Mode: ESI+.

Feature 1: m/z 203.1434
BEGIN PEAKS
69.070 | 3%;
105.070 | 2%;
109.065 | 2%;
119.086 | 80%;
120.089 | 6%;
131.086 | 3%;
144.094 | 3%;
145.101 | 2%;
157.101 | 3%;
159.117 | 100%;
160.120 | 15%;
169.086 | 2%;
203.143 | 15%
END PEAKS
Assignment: Composition C14H19O+; not identified further. Confidence 0.99. It comes off at 169 s.
Annotated peaks: 119.086 C9H11+ (loss of C5H8O) | 159.117 C12H15+ (loss of C2H4O) | 203.143 C14H19O+ (precursor)

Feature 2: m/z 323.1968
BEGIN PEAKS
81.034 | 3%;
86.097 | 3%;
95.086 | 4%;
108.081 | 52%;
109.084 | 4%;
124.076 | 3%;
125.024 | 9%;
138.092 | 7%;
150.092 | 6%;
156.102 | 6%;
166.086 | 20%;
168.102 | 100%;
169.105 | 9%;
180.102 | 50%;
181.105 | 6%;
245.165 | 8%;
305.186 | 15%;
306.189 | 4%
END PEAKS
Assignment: Ion formula probably C17H27N2O4+. Confidence 0.64. It comes off at 184 s.
Annotated peaks: 95.086 C7H11+ | 108.081 C7H10N+ | 125.024 C6H5O3+ | 138.092 C8H12NO+ | 150.092 C9H12NO+ | 156.102 C8H14NO2+ | 166.086 C9H12NO2+ | 168.102 C9H14NO2+ | 180.102 C10H14NO2+ | 245.165 C15H21N2O+ (loss of C2H6O3) | 305.186 C17H25N2O3+ (loss of H2O)

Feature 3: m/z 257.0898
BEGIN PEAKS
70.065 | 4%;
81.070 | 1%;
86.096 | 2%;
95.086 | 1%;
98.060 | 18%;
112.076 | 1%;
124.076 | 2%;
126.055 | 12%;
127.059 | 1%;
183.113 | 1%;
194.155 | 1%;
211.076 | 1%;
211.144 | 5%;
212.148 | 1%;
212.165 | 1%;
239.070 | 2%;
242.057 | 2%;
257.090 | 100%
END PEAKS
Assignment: Composition C12H14N2NaO3+; not identified further. Another ion of the same compound would help confirm this. Confidence 0.92. It comes off at 166 s.
Annotated peaks: 70.065 C4H8N+ | 81.070 C6H9+ | 95.086 C7H11+ | 98.060 C5H8NO+ | 112.076 C6H10NO+ | 124.076 C7H10NO+ | 126.055 C6H8NO2+ | 257.090 C12H14N2NaO3+ (precursor)

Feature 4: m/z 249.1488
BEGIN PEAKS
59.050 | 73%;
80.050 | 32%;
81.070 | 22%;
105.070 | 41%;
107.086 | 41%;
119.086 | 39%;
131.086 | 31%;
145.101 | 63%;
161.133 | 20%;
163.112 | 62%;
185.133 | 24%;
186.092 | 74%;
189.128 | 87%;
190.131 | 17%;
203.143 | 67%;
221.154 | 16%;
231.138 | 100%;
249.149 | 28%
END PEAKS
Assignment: Composition C15H21O3+; not identified further. Confidence 1.00. It comes off at 170 s.
Annotated peaks: 59.050 C3H7O+ | 81.070 C6H9+ | 105.070 C8H9+ | 107.086 C8H11+ | 119.086 C9H11+ | 131.086 C10H11+ | 145.101 C11H13+ | 161.133 C12H17+ (loss of C3H4O3) | 163.112 C11H15O+ (loss of C4H6O2) | 185.133 C14H17+ (loss of CH2O2 + H2O) | 189.128 C13H17O+ (loss of C2H4O2) | 203.143 C14H19O+ (loss of CH2O2) | 221.154 C14H21O2+ (loss of CO) | 231.138 C15H19O2+ (loss of H2O) | 249.149 C15H21O3+ (precursor)

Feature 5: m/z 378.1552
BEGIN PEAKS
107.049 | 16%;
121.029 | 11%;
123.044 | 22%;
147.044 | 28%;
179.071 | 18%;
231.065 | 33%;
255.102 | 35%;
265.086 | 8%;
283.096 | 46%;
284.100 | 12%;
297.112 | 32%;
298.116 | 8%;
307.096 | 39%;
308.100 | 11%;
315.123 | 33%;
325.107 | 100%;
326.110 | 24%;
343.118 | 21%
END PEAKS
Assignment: Ion C19H24NO7+, likely [M+NH4]+ of C19H20O7; structure open. Confidence 0.92. It comes off at 190 s.
Annotated peaks: 107.049 C7H7O+ | 121.029 C7H5O2+ | 123.044 C7H7O2+ | 147.044 C9H7O2+ | 179.071 C10H11O3+ | 231.065 C13H11O4+ | 255.102 C16H15O3+ | 265.086 C17H13O3+ | 283.096 C17H15O4+ (loss of C2H9NO3) | 297.112 C18H17O4+ (loss of CH7NO3) | 307.096 C19H15O4+ (loss of H9NO3) | 315.123 C18H19O5+ (loss of CH5NO2) | 325.107 C19H17O5+ (loss of 2 H2O + NH3) | 343.118 C19H19O6+ (loss of H2O + NH3)

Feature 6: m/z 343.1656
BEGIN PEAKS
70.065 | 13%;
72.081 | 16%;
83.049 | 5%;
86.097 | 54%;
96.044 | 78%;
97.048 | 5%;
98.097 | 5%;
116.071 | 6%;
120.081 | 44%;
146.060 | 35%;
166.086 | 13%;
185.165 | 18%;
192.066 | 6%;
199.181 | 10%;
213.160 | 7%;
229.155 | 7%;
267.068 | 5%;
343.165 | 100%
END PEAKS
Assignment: Ion formula probably C19H23N2O4+. Another ion of the same compound would help confirm this. Confidence 0.59. It comes off at 157 s.
Annotated peaks: 70.065 C4H8N+ | 72.081 C4H10N+ | 83.049 C5H7O+ | 86.097 C5H12N+ | 96.044 C5H6NO+ | 98.097 C6H12N+ | 116.071 C5H10NO2+ | 120.081 C8H10N+ | 146.060 C9H8NO+ | 166.086 C9H12NO2+ | 192.066 C10H10NO3+ | 343.165 C19H23N2O4+ (precursor)

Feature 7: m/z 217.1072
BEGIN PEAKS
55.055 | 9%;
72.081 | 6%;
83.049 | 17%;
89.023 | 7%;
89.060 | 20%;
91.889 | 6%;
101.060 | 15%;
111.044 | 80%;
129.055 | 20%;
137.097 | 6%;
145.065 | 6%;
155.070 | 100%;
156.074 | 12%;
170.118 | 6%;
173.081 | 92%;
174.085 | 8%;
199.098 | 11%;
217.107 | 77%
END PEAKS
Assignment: Composition C10H17O5+; not identified further. Confidence 0.99. It comes off at 162 s.
Annotated peaks: 55.055 C4H7+ | 83.049 C5H7O+ | 89.023 C3H5O3+ | 89.060 C4H9O2+ | 101.060 C5H9O2+ | 111.044 C6H7O2+ | 129.055 C6H9O3+ (loss of C4H8O2) | 137.097 C9H13O+ (loss of CH4O4) | 145.065 C10H9O+ (loss of H8O4) | 155.070 C8H11O3+ (loss of C2H6O2) | 173.081 C8H13O4+ (loss of C2H4O) | 199.098 C10H15O4+ (loss of H2O) | 217.107 C10H17O5+ (precursor)

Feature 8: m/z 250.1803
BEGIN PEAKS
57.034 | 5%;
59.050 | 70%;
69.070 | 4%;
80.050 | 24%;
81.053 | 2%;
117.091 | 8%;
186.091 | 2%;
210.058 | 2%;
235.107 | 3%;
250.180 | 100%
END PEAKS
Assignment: Composition C15H24NO2+; not identified further. Confidence 0.99. It comes off at 167 s.
Annotated peaks: 57.034 C3H5O+ | 59.050 C3H7O+ | 69.070 C5H9+ | 80.050 C5H6N+ | 117.091 C6H13O2+ | 250.180 C15H24NO2+ (precursor)
Structure candidates for C15H24NO2 [M]+, most likely first: 10-pyridin-1-ium-1-yldecanoic acid, O=C(O)CCCCCCCCC[n+]1ccccc1: 0.42 | none of these: 0.58

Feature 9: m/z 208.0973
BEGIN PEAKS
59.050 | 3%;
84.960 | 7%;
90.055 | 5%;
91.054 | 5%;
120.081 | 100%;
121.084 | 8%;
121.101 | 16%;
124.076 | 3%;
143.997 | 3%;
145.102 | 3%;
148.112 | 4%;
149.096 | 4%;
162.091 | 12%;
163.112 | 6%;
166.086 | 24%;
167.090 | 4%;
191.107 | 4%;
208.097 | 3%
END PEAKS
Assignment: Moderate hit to N-acetylphenylalanine, CC(=O)NC(Cc1ccccc1)C(=O)O; C11H13NO3 as [M+H]+. The formula is firmer than the structure. Class: Organic acids and derivatives > Carboxylic acids and derivatives. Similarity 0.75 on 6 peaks. It comes off at 159 s.
Annotated peaks: 120.081 C8H10N+ (loss of C3H4O3) | 162.091 C10H12NO+ (loss of CH2O2) | 166.086 C9H12NO2+ (loss of C2H2O) | 208.097 C11H14NO3+ (precursor)

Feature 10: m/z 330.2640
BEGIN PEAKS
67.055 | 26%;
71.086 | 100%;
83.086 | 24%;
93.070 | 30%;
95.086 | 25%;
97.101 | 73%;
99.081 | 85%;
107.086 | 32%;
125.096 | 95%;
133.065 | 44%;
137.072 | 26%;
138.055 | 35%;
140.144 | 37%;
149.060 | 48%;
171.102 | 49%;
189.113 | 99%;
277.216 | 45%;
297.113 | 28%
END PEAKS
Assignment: Composition C18H36NO4+; not identified further. Confidence 1.00. It comes off at 200 s.
Annotated peaks: 67.055 C5H7+ | 71.086 C5H11+ | 83.086 C6H11+ | 93.070 C7H9+ | 95.086 C7H11+ | 97.101 C7H13+ | 99.081 C6H11O+ | 107.086 C8H11+ | 125.096 C8H13O+ | 133.065 C9H9O+ | 149.060 C9H9O2+ | 171.102 C9H15O3+ | 189.113 C9H17O4+ | 277.216 C18H29O2+ (loss of 2 H2O + NH3)

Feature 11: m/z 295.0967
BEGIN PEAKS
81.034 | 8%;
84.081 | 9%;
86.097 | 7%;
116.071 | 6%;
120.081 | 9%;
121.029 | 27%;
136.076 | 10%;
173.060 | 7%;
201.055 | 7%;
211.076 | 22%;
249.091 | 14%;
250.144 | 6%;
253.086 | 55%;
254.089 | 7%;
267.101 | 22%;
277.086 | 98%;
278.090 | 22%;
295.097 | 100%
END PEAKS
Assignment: Composition C18H15O4+; not identified further. Confidence 1.00. It comes off at 181 s.
Annotated peaks: 81.034 C5H5O+ | 121.029 C7H5O2+ | 173.060 C11H9O2+ | 201.055 C12H9O3+ (loss of C6H6O) | 211.076 C14H11O2+ (loss of C4H4O2) | 249.091 C17H13O2+ (loss of CH2O2) | 253.086 C16H13O3+ (loss of C2H2O) | 267.101 C17H15O3+ (loss of CO) | 277.086 C18H13O3+ (loss of H2O) | 295.097 C18H15O4+ (precursor)

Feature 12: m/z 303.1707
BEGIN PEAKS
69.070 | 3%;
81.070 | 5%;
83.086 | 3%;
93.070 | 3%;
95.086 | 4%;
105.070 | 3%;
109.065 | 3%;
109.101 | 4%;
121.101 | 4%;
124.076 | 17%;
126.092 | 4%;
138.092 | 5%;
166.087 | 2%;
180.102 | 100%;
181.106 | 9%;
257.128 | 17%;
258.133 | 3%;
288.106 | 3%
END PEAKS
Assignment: Ion formula probably C17H23N2O3+. Confidence 0.53. It comes off at 204 s.
Annotated peaks: 81.070 C6H9+ | 109.101 C8H13+ | 124.076 C7H10NO+ | 126.092 C7H12NO+ | 138.092 C8H12NO+ | 180.102 C10H14NO2+ | 257.128 C15H17N2O2+ (loss of C2H6O)

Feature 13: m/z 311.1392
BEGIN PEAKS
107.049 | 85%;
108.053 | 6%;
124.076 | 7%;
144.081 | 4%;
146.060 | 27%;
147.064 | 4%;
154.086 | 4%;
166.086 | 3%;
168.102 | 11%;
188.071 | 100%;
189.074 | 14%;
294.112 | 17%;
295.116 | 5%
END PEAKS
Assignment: Ion C18H19N2O3+, likely [M+H]+ of C18H18N2O3; structure open. Confidence 0.97. It comes off at 178 s.
Annotated peaks: 107.049 C7H7O+ | 124.076 C7H10NO+ | 146.060 C9H8NO+ | 154.086 C8H12NO2+ | 168.102 C9H14NO2+ | 188.071 C11H10NO2+ | 294.112 C18H16NO3+ (loss of NH3)

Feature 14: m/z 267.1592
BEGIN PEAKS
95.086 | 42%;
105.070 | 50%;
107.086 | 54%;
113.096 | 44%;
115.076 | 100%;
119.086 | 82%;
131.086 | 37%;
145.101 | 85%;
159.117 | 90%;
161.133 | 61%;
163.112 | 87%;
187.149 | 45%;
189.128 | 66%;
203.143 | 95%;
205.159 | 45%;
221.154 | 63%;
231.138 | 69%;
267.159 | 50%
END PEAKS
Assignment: Composition C15H23O4+; not identified further. Confidence 1.00. It comes off at 170 s.
Annotated peaks: 95.086 C7H11+ | 105.070 C8H9+ | 107.086 C8H11+ | 113.096 C7H13O+ | 115.076 C6H11O2+ | 119.086 C9H11+ | 131.086 C10H11+ | 145.101 C11H13+ | 159.117 C12H15+ | 161.133 C12H17+ | 163.112 C11H15O+ | 187.149 C14H19+ (loss of CH4O4) | 189.128 C13H17O+ (loss of C2H6O3) | 203.143 C14H19O+ (loss of CH2O2 + H2O) | 205.159 C14H21O+ (loss of CH2O3) | 221.154 C14H21O2+ (loss of CH2O2) | 231.138 C15H19O2+ (loss of 2 H2O) | 267.159 C15H23O4+ (precursor)

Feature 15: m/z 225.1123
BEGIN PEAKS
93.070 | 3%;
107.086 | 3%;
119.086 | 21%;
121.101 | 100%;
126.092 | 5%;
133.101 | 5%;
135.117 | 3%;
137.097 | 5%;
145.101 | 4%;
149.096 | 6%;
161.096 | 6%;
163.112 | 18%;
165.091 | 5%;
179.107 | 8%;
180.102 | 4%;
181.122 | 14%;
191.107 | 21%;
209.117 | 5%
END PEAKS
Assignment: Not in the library, but it fragments like 2-Methyl-3-methoxy-4-phenylbutyric acid (COC(Cc1ccccc1)C(C)C(=O)O) offset by +15.9949 = +O. Likely C12H16O4, observed as [M+H]+. The link is tentative. It comes off at 160 s.
Annotated peaks: 93.070 C7H9+ | 107.086 C8H11+ | 119.086 C9H11+ | 121.101 C9H13+ | 135.117 C10H15+ (loss of C2H2O4) | 137.097 C9H13O+ (loss of C3H4O3) | 145.101 C11H13+ (loss of CH4O4) | 149.096 C10H13O+ (loss of C2H4O3) | 161.096 C11H13O+ (loss of CH2O2 + H2O) | 163.112 C11H15O+ (loss of CH2O3) | 165.091 C10H13O2+ (loss of C2H4O2) | 179.107 C11H15O2+ (loss of CH2O2) | 181.122 C11H17O2+ (loss of CO2)

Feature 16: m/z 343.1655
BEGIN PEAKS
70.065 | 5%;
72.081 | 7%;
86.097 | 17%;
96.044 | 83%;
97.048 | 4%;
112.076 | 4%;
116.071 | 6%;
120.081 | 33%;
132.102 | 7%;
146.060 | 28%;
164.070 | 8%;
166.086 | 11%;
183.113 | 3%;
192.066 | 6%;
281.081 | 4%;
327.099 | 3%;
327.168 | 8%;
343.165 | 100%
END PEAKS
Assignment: Ion C19H23N2O4+, likely [M+H]+ of C19H22N2O4; structure open. Likely class: Carboxylic acids and derivatives. Confidence 0.83. It comes off at 183 s.
Annotated peaks: 70.065 C4H8N+ | 72.081 C4H10N+ | 86.097 C5H12N+ | 96.044 C5H6NO+ | 112.076 C6H10NO+ | 116.071 C5H10NO2+ | 120.081 C8H10N+ | 132.102 C6H14NO2+ | 146.060 C9H8NO+ | 164.070 C9H10NO2+ | 166.086 C9H12NO2+ | 183.113 C9H15N2O2+ | 192.066 C10H10NO3+ | 343.165 C19H23N2O4+ (precursor)

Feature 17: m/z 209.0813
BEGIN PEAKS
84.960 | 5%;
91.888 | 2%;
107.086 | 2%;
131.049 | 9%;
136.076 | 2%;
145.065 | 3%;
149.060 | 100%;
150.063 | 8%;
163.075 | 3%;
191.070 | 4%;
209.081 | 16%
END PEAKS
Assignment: Precursor ion composition C11H13O4+; no structure assigned. It comes off at 188 s.
Annotated peaks: 131.049 C9H7O+ (loss of C2H6O3) | 149.060 C9H9O2+ (loss of C2H4O2) | 191.070 C11H11O3+ (loss of H2O) | 209.081 C11H13O4+ (precursor)

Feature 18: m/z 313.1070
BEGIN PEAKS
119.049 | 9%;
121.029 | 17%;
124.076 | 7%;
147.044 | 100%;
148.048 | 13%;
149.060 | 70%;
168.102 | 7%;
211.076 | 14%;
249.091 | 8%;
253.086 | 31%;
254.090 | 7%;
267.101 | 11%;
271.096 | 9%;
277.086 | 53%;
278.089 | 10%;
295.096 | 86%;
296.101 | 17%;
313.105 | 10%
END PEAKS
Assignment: Composition C18H17O5+; not identified further. Confidence 1.00. It comes off at 181 s.
Annotated peaks: 119.049 C8H7O+ | 121.029 C7H5O2+ | 147.044 C9H7O2+ | 149.060 C9H9O2+ | 211.076 C14H11O2+ | 249.091 C17H13O2+ (loss of CH2O2 + H2O) | 253.086 C16H13O3+ (loss of C2H4O2) | 267.101 C17H15O3+ (loss of CH2O2) | 271.096 C16H15O4+ (loss of C2H2O) | 277.086 C18H13O3+ (loss of 2 H2O) | 295.096 C18H15O4+ (loss of H2O) | 313.105 C18H17O5+ (precursor)

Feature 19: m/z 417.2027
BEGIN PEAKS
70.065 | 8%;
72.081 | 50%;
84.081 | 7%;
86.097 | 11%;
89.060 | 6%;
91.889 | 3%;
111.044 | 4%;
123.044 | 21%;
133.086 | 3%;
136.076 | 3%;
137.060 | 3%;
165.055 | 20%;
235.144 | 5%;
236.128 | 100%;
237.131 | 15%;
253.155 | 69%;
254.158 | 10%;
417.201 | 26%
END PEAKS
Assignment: Ion C22H29N2O6+, likely [M+H]+ of C22H28N2O6; structure open. Confidence 0.96. It comes off at 159 s.
Annotated peaks: 70.065 C4H8N+ | 72.081 C4H10N+ | 84.081 C5H10N+ | 86.097 C5H12N+ | 123.044 C7H7O2+ | 165.055 C9H9O3+ | 235.144 C13H19N2O2+ | 236.128 C13H18NO3+ | 253.155 C13H21N2O3+ | 417.201 C22H29N2O6+ (precursor)
Structure candidates for C22H28N2O6 [M+H]+, most likely first: O=C(CCc1ccc(O)c(O)c1)NCCCCNC(=O)CCc1ccc(O)c(O)c1 (in silico): 0.20 | O=C(CCc1ccc(O)cc1O)NCCCCNC(=O)CCc1ccc(O)cc1O: 0.04 | none of these: 0.76

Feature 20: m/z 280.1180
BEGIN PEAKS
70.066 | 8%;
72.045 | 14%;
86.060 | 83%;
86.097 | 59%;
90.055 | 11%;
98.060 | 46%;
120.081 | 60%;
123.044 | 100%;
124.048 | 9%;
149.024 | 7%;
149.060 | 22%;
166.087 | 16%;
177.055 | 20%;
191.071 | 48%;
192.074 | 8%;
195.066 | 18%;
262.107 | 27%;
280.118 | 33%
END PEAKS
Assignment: Composition C14H18NO5+; not identified further. Confidence 0.97. It comes off at 158 s.
Annotated peaks: 70.066 C4H8N+ | 72.045 C3H6NO+ | 86.060 C4H8NO+ | 86.097 C5H12N+ | 90.055 C3H8NO2+ | 98.060 C5H8NO+ | 120.081 C8H10N+ | 123.044 C7H7O2+ | 149.024 C8H5O3+ | 149.060 C9H9O2+ | 166.087 C9H12NO2+ | 177.055 C10H9O3+ | 191.071 C11H11O3+ (loss of C3H7NO2) | 195.066 C10H11O4+ (loss of C4H7NO) | 262.107 C14H16NO4+ (loss of H2O) | 280.118 C14H18NO5+ (precursor)

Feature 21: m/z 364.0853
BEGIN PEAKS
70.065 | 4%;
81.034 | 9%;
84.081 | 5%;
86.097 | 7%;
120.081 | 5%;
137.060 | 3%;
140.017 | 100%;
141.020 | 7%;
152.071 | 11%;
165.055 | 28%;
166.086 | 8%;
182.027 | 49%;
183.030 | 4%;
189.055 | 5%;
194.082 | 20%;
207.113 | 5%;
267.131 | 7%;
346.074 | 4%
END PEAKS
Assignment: Ion C17H18NO6S+, likely [M+H]+ of C17H17NO6S; structure open. Confidence 0.94. It comes off at 164 s.
Annotated peaks: 81.034 C5H5O+ | 84.081 C5H10N+ | 86.097 C5H12N+ | 120.081 C8H10N+ | 140.017 C6H6NOS+ | 152.071 C8H10NO2+ | 165.055 C9H9O3+ | 166.086 C9H12NO2+ | 182.027 C8H8NO2S+ | 189.055 C11H9O3+ | 194.082 C10H12NO3+

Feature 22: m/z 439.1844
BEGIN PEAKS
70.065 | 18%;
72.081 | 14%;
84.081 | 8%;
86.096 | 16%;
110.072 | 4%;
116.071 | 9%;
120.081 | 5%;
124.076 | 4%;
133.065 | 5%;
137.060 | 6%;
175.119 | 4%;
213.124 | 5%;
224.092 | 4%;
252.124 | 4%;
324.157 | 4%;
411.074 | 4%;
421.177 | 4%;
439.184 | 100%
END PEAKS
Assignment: Ion C22H28N2NaO6+, likely [M+Na]+ of C22H28N2O6; structure open. Likely class: Phenols. Another ion of the same compound would help confirm this. Confidence 0.93. It comes off at 159 s.
Annotated peaks: 70.065 C4H8N+ | 72.081 C4H10N+ | 84.081 C5H10N+ | 86.096 C5H12N+ | 116.071 C5H10NO2+ | 120.081 C8H10N+ | 124.076 C7H10NO+ | 133.065 C9H9O+ | 137.060 C8H9O2+ | 213.124 C10H17N2O3+ | 224.092 C11H14NO4+ | 252.124 C13H18NO4+ | 324.157 C18H23NNaO3+ | 439.184 C22H28N2NaO6+ (precursor)

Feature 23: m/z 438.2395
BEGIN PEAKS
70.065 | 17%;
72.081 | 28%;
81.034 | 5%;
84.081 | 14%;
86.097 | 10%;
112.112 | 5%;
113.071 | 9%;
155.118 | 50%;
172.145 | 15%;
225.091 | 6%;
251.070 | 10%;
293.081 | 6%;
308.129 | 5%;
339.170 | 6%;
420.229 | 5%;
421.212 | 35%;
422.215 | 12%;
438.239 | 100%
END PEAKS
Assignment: [M+H]+ of C25H31N3O4. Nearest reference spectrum Lunarine, O=C1CCC23C=CC(O)=NCCCCNCCCN=C(O)C=Cc4ccc(c2c4)OC3C1; the fit is partial, so an isomer is as likely. It comes off at 157 s.
Annotated peaks: 70.065 C4H8N+ | 72.081 C4H10N+ | 84.081 C5H10N+ | 112.112 C7H14N+ | 113.071 C5H9N2O+ | 155.118 C8H15N2O+ | 172.145 C8H18N3O+ | 225.091 C15H13O2+ | 251.070 C16H11O3+ | 293.081 C18H13O4+ | 339.170 C20H23N2O3+ (loss of C5H9NO) | 420.229 C25H30N3O3+ (loss of H2O) | 421.212 C25H29N2O4+ (loss of NH3) | 438.239 C25H32N3O4+ (precursor)

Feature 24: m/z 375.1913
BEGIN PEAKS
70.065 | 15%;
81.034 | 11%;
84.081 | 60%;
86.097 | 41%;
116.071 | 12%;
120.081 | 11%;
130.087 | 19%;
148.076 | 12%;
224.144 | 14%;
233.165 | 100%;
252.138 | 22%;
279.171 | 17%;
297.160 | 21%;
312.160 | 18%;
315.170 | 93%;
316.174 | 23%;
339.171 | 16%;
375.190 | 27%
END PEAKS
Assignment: Formula only (level 4): C20H26N2O5, [M+H]+. It comes off at 158 s.
Annotated peaks: 70.065 C4H8N+ | 81.034 C5H5O+ | 84.081 C5H10N+ | 86.097 C5H12N+ | 116.071 C5H10NO2+ | 120.081 C8H10N+ | 130.087 C6H12NO2+ | 148.076 C9H10NO+ | 224.144 C16H18N+ | 233.165 C14H21N2O+ | 252.138 C17H18NO+ | 279.171 C15H23N2O3+ (loss of C5H4O2) | 297.160 C18H21N2O2+ (loss of C2H6O3) | 312.160 C19H22NO3+ (loss of CH5NO2) | 315.170 C18H23N2O3+ (loss of C2H4O2) | 339.171 C20H23N2O3+ (loss of 2 H2O) | 375.190 C20H27N2O5+ (precursor)

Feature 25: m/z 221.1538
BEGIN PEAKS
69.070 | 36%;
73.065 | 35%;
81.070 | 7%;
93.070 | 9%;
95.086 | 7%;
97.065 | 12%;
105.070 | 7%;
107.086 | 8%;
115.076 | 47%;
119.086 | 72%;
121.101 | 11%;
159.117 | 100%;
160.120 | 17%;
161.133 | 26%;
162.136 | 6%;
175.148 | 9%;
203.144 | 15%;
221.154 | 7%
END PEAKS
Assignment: Composition C14H21O2+; not identified further. Confidence 1.00. It comes off at 170 s.
Annotated peaks: 69.070 C5H9+ | 73.065 C4H9O+ | 81.070 C6H9+ | 93.070 C7H9+ | 95.086 C7H11+ | 97.065 C6H9O+ | 105.070 C8H9+ | 107.086 C8H11+ | 115.076 C6H11O2+ | 119.086 C9H11+ | 121.101 C9H13+ | 159.117 C12H15+ (loss of C2H6O2) | 161.133 C12H17+ (loss of C2H4O2) | 175.148 C13H19+ (loss of CH2O2) | 203.144 C14H19O+ (loss of H2O) | 221.154 C14H21O2+ (precursor)

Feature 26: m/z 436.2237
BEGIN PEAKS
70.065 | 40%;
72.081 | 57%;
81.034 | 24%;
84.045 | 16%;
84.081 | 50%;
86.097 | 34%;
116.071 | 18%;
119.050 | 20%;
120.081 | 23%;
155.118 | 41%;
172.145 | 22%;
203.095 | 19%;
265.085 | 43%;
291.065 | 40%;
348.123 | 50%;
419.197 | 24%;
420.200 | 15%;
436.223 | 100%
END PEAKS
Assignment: Ion C25H30N3O4+, likely [M+H]+ of C25H29N3O4; structure open. Confidence 0.90. It comes off at 159 s.
Annotated peaks: 70.065 C4H8N+ | 72.081 C4H10N+ | 81.034 C5H5O+ | 84.045 C4H6NO+ | 84.081 C5H10N+ | 86.097 C5H12N+ | 116.071 C5H10NO2+ | 119.050 C8H7O+ | 120.081 C8H10N+ | 155.118 C8H15N2O+ | 172.145 C8H18N3O+ | 203.095 C12H13NO2+• | 265.085 C17H13O3+ | 291.065 C18H11O4+ | 348.123 C21H18NO4+ (loss of C4H12N2) | 419.197 C25H27N2O4+ (loss of NH3) | 436.223 C25H30N3O4+ (precursor)
Structure candidates for C25H29N3O4 [M+H]+, most likely first: Cadabicine, O=C1C=Cc2ccc(O)c(c2)Oc2ccc(cc2)C=CC(=O)NCCCNCCCCN1: 0.19 | O=C1C=Cc2ccc(cc2)Oc2cc(ccc2O)C=CC(=O)NCCCNCCCCN1 (in silico): 0.06 | none of these: 0.75

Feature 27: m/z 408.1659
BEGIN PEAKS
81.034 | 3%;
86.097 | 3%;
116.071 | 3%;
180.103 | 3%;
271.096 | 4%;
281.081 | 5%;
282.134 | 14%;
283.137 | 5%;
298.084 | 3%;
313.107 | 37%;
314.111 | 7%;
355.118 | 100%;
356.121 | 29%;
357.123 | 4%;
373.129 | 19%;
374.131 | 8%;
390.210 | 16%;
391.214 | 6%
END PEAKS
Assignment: Ion C20H26NO8+, likely [M+NH4]+ of C20H22O8; structure open. Confidence 0.94. It comes off at 198 s.
Annotated peaks: 281.081 C17H13O4+ | 282.134 C14H20NO5+ | 313.107 C18H17O5+ (loss of C2H9NO3) | 355.118 C20H19O6+ (loss of 2 H2O + NH3) | 373.129 C20H21O7+ (loss of H2O + NH3)
Structure candidates for C20H22O8 [M+NH4]+, most likely first: COc1cc(CCC(=O)O)cc(-c2cc(CCC(=O)O)cc(OC)c2O)c1O: 0.16 | none of these: 0.84

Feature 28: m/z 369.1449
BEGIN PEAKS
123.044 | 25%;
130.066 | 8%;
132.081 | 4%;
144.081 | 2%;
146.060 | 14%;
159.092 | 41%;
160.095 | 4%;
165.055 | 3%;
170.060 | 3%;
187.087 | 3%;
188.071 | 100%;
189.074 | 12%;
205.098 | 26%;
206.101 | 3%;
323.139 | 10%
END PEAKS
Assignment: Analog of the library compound (O=C(CCc1ccccc1)NC(Cc1c[nH]c2ccccc12)C(=O)O); mass difference +31.9898, +O2. That gives C20H20N2O5 ([M+H]+). Most simply two more oxygens, position undetermined. The link is tentative. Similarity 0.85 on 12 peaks. It comes off at 195 s.
Annotated peaks: 123.044 C7H7O2+ | 130.066 C9H8N+ | 132.081 C9H10N+ | 144.081 C10H10N+ | 146.060 C9H8NO+ | 159.092 C10H11N2+ | 165.055 C9H9O3+ | 170.060 C11H8NO+ | 187.087 C11H11N2O+ | 188.071 C11H10NO2+ | 205.098 C11H13N2O2+ | 323.139 C19H19N2O3+ (loss of CH2O2)

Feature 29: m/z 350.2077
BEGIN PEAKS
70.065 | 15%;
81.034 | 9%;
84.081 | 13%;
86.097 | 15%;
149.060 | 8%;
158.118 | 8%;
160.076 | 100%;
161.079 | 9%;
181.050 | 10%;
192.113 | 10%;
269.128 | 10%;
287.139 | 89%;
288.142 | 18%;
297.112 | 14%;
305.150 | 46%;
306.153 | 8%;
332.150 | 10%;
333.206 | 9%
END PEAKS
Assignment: Ion C18H28N3O4+, likely [M+NH4]+ of C18H24N2O4; structure open. Confidence 0.96. It comes off at 159 s.
Annotated peaks: 70.065 C4H8N+ | 81.034 C5H5O+ | 84.081 C5H10N+ | 86.097 C5H12N+ | 149.060 C9H9O2+ | 158.118 C8H16NO2+ | 160.076 C10H10NO+ | 181.050 C9H9O4+ | 192.113 C10H14N3O+ | 269.128 C16H17N2O2+ (loss of C2H11NO2) | 287.139 C16H19N2O3+ (loss of C2H9NO) | 305.150 C16H21N2O4+ (loss of C2H7N)

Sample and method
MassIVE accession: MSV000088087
